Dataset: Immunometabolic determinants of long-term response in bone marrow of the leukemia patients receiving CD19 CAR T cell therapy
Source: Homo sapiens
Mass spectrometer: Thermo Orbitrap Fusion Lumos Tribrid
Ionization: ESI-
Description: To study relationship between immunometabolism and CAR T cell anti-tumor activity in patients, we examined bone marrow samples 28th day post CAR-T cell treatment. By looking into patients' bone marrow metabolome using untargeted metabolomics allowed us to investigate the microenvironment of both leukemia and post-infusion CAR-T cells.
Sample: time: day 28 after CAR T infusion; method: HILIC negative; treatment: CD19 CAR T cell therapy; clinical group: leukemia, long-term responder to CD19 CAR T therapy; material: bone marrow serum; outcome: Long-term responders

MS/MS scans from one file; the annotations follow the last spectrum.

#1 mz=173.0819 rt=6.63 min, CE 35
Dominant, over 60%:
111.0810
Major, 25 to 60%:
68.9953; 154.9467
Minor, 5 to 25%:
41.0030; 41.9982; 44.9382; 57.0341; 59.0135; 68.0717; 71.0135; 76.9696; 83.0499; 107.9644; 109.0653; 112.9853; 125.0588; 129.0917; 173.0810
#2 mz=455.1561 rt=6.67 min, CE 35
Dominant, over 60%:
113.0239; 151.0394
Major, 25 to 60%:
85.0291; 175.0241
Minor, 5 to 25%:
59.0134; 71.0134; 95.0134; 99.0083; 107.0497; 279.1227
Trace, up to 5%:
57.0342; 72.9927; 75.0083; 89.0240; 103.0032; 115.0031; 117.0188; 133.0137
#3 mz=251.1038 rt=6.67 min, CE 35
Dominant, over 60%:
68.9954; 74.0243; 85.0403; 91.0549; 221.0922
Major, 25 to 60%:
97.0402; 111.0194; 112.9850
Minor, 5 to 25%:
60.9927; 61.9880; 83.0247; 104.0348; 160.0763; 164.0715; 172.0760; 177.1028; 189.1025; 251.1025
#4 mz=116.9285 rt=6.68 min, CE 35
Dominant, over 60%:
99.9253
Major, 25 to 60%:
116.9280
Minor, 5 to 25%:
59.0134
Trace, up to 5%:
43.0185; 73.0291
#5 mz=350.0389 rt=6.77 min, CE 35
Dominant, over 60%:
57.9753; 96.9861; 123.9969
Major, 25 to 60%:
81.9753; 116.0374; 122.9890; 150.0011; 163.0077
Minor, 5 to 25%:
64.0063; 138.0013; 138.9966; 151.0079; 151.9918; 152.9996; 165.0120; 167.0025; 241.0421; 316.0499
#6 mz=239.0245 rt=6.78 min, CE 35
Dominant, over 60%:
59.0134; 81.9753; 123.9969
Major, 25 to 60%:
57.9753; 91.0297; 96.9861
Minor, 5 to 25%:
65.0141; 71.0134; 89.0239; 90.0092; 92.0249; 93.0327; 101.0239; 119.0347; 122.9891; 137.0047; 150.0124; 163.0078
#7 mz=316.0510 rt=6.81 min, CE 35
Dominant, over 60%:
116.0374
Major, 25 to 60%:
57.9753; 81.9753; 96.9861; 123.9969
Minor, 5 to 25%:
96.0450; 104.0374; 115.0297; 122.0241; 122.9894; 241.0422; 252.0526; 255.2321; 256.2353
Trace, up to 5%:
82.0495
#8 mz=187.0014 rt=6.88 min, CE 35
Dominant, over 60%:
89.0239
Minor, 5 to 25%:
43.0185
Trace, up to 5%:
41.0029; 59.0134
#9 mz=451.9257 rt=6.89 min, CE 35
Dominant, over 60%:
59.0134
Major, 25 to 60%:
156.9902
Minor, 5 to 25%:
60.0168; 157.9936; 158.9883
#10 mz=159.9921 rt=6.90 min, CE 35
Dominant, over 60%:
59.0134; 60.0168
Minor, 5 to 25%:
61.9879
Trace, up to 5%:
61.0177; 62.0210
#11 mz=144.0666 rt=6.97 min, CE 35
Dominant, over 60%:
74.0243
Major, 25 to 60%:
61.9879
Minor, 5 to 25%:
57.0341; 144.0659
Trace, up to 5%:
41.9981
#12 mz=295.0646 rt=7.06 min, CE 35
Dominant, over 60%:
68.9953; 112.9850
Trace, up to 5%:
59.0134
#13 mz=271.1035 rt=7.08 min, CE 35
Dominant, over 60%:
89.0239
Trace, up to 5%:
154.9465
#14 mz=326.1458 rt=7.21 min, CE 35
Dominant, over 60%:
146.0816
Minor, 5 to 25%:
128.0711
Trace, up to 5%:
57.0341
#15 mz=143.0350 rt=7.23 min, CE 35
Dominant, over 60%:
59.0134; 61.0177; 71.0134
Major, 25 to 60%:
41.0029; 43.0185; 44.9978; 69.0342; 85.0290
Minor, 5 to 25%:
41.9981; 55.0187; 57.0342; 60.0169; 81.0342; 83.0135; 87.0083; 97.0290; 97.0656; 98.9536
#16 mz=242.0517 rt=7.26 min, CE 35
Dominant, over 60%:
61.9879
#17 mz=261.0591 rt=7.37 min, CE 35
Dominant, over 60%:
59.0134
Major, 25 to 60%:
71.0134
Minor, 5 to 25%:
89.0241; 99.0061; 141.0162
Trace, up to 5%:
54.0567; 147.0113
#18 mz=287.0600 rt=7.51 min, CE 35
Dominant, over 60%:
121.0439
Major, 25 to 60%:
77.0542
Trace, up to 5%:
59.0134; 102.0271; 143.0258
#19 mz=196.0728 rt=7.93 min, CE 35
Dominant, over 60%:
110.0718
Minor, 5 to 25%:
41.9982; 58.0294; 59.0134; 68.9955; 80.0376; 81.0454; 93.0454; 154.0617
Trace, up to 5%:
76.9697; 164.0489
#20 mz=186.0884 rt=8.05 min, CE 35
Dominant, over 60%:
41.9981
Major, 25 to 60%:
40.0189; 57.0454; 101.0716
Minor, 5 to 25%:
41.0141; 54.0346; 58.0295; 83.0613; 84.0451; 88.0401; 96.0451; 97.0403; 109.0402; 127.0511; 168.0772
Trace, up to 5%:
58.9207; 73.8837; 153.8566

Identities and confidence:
1 (173.0819): Ion formula C8H13O4-; adduct and structure open. Likely class: Fatty Acyls.
Peaks:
173.0810 C8H13O4- precursor
129.0917 C7H13O2-
111.0810 C7H11O-
109.0653 C7H9O-
83.0499 C5H7O-
71.0135 C3H3O2-
59.0135 C2H3O2-
57.0341 C3H5O-
41.0030 C2HO-
2 (455.1561): Ion C21H27O11-, likely [M-H]- of C21H28O11; structure open.
Peaks:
279.1227 C15H19O5-
175.0241 C6H7O6-
151.0394 C8H7O3-
133.0137 C4H5O5-
115.0031 C4H3O4-
113.0239 C5H5O3-
107.0497 C7H7O-
99.0083 C4H3O3-
95.0134 C5H3O2-
85.0291 C4H5O2-
75.0083 C2H3O3-
71.0134 C3H3O2-
59.0134 C2H3O2-
3 (251.1038): Ion formula C12H15N2O4-; adduct and structure open. Likely class: Carboxylic acids and derivatives.
Peaks:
251.1025 C12H15N2O4- precursor
221.0922 C11H13N2O3-
189.1025 C11H13N2O-
177.1028 C10H13N2O-
172.0760 C11H10NO-
164.0715 C9H10NO2-
160.0763 C10H10NO-
111.0194 C4H3N2O2-
104.0348 C3H6NO3-
97.0402 C4H5N2O-
91.0549 C7H7-
85.0403 C3H5N2O-
83.0247 C3H3N2O-
74.0243 C2H4NO2-
60.9927 CHO3-
4 (116.9285): No confident match or formula.
5 (350.0389): Ion C13H12N5O3S2-, likely [M-H]- of C13H13N5O3S2; structure open.
Peaks:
316.0499 C13H10N5O3S-
241.0421 C11H7N5S-•
167.0025 C5H3N4OS-
165.0120 C7H5N2OS-
152.9996 C5H3N3OS-•
151.0079 C5H3N4S-
150.0011 C7H4NOS-
138.9966 C5H3N2OS-
138.0013 C6H4NOS-
123.9969 C4H2N3S-
122.9890 C4HN3S-•
116.0374 C7H4N2-•
96.9861 C3HN2S-
81.9753 C3NS-
64.0063 C3N2-•
57.9753 CNS-
6 (239.0245): Ion formula C8H7N4O3S-; adduct and structure open.
Peaks:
150.0124 C6H4N3S-
123.9969 C4H2N3S-
122.9891 C4HN3S-•
119.0347 C5H3N4-
101.0239 C4H5O3-
96.9861 C3HN2S-
92.0249 C4H2N3-
91.0297 C5H3N2-
90.0092 C4N3-
81.9753 C3NS-
71.0134 C3H3O2-
65.0141 C3HN2-
59.0134 C2H3O2-
57.9753 CNS-
7 (316.0510): Formula only (level 4): ion C13H10N5O3S-; adduct uncertain. Co-elutes with 5, which gives this ion as a fragment: possibly formed in the source.
Peaks:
123.9969 C4H2N3S-
122.0241 C6H4NO2-
116.0374 C7H4N2-•
104.0374 C6H4N2-•
96.9861 C3HN2S-
96.0450 C5H6NO-
81.9753 C3NS-
57.9753 CNS-
8 (187.0014): C3H8O7P- fits the precursor and fragments; [M-H]- of C3H9O7P. Structure not assigned.
Peaks:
89.0239 C3H5O3-
59.0134 C2H3O2-
43.0185 C2H3O-
41.0029 C2HO-
9 (451.9257): No annotation.
10 (159.9921): Not annotated.
11 (144.0666): Ion formula C6H10NO3-; adduct and structure open.
Peaks:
144.0659 C6H10NO3- precursor
74.0243 C2H4NO2-
57.0341 C3H5O-
12 (295.0646): Ion C8H14F3O8-, likely [M+CF3COO]- of C6H14O6; structure open. Likely class: Organooxygen compounds. This ion alone may not settle the call.
Peaks:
112.9850 C2F3O2-
68.9953 CF3-
13 (271.1035): Ion formula C9H19O9-; adduct and structure open.
Peaks:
89.0239 C3H5O3-
14 (326.1458): Ion formula C12H24NO9-; adduct and structure open.
Peaks:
146.0816 C6H12NO3-
128.0711 C6H10NO2-
15 (143.0350): Ion formula C6H7O4-; adduct and structure open.
Peaks:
97.0290 C5H5O2-
87.0083 C3H3O3-
85.0290 C4H5O2-
83.0135 C4H3O2-
81.0342 C5H5O-
71.0134 C3H3O2-
69.0342 C4H5O-
59.0134 C2H3O2-
57.0342 C3H5O-
55.0187 C3H3O-
44.9978 CHO2-
43.0185 C2H3O-
41.0029 C2HO-
16 (242.0517): Ion formula C6H12NO9-; adduct and structure open.
17 (261.0591): Ion formula C8H14NaO8-; adduct and structure open. This ion alone may not settle the call.
Peaks:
141.0162 C4H6NaO4-
99.0061 C2H4NaO3-
89.0241 C3H5O3-
71.0134 C3H3O2-
59.0134 C2H3O2-
18 (287.0600): Unassigned.
19 (196.0728): N-Acetylhistidine, C8H11N3O3, [M-H]-, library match (level 2). SMILES C(C)(O)=NC(Cc1cnc[nH]1)C(=O)O. Class: Carboxylic acids and derivatives.
Peaks:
154.0617 C6H8N3O2-
110.0718 C5H8N3-
93.0454 C5H5N2-
81.0454 C4H5N2-
59.0134 C2H3O2- acetate or sugar cross-ring ion
58.0294 C2H4NO-
41.9982 CNO-
20 (186.0884): Ion C7H12N3O3-, likely [M-H]- of C7H13N3O3; structure open. Likely class: Carboxylic acids and derivatives.
Chance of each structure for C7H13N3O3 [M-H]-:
5-amino-2-(1-aminoethylideneamino)-5-oxopentanoic acid, CC(N)=NC(CCC(N)=O)C(=O)O: 0.08
CC(=N)NC(=O)CCC(N)C(=O)O (in silico): 0.06
CC(N)=NCC(=O)NC(C)C(=O)O (in silico): 0.03
not listed: 0.83
Peaks:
168.0772 C7H10N3O2-
127.0511 C5H7N2O2-
109.0402 C5H5N2O-
101.0716 C4H9N2O-
97.0403 C4H5N2O-
96.0451 C5H6NO-
88.0401 C3H6NO2-
84.0451 C4H6NO-
83.0613 C4H7N2-
58.0295 C2H4NO-
57.0454 C2H5N2-
54.0346 C3H4N-
41.9981 CNO-
40.0189 C2H2N-
